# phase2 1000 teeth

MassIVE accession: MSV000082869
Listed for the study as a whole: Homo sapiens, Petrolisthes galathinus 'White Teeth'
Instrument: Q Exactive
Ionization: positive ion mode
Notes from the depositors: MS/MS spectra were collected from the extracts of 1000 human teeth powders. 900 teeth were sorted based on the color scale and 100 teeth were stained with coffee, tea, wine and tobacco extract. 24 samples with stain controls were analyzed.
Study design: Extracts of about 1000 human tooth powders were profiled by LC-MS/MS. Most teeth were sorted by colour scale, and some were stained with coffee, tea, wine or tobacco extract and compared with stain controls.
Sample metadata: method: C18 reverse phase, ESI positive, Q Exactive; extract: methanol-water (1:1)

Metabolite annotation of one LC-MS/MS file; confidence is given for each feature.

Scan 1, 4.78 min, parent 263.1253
W [0-8%]	107.085 [C8H11+],95.085 [C7H11+],151.074 [C9H11O2+],95.048,119.084,109.100,83.049,81.069,147.116,123.080,121.100,245.224,85.064,140.822,105.069,151.147,177.126,205.193,135.115
M [8-33%]	263.125 [C15H19O4+ precursor],113.059 [C6H9O2+]
S [33-100%]	133.064 [C9H9O+]
Call: Ion formula C15H19O4+; adduct and structure open. Class: Benzene and substituted derivatives. Estimated probability 1.00.

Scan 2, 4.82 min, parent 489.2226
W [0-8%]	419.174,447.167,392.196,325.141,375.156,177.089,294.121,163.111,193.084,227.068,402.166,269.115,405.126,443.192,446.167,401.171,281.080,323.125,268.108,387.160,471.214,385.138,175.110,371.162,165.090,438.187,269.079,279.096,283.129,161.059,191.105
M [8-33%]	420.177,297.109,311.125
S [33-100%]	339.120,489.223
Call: No confident match or formula.

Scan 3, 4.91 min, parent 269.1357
W [0-8%]	191.105 [C12H15O2+ (C2H6O3 lost)],85.064 [C5H9O+],141.090 [C8H13O2+],219.209,163.147 [C12H19+],97.064 [C6H9O+],79.054 [C6H7+],181.048 [C9H9O4+ (C5H12O lost)],125.095 [C8H13O+],153.053 [C8H9O3+],99.080 [C6H11O+],181.121 [C11H17O2+ (C3H4O3 lost)],205.194,137.132 [C10H17+],105.069 [C8H9+],119.084 [C9H11+],111.080 [C7H11O+],163.111 [C11H15O+]
M [8-33%]	135.116 [C10H15+],121.101 [C9H13+],107.085 [C8H11+],123.116 [C9H15+],83.085 [C6H11+],149.131 [C11H17+],133.100 [C10H13+],93.069 [C7H9+],80.947,233.188,215.179,127.111 [C8H15O+]
S [33-100%]	209.116 [C12H17O3+ (C2H4O2 lost)],251.199,237.111 [C13H17O4+ (CH4O lost)],109.100 [C8H13+],95.085 [C7H11+],81.069 [C6H9+]
Call: Ion C14H21O5+, likely [M+H]+ of C14H20O5; structure open. Estimated probability 0.97.

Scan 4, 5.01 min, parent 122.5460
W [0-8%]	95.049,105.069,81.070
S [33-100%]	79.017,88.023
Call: No confident match or formula.

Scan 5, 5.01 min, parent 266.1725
W [0-8%]	249.182,206.160,150.054
M [8-33%]	166.085 [C9H12NO2+],148.074 [C9H10NO+]
S [33-100%]	266.173 [C15H24NO3+ precursor],151.062 [C8H9NO2+•]
Call: Ion C15H24NO3+, likely [M+H]+ of C15H23NO3; structure open. Class: Benzene and substituted derivatives. Estimated probability 1.00.
Chance of each structure for C15H23NO3 [M+H]+: 2-butoxyethyl 4-(dimethylamino)benzoate, CCCCOCCOC(=O)c1ccc(N(C)C)cc1, p=0.46 | 6-hydroxyhexyl 4-(dimethylamino)benzoate, CN(C)c1ccc(C(=O)OCCCCCCO)cc1, p=0.23 | something else, p=0.31
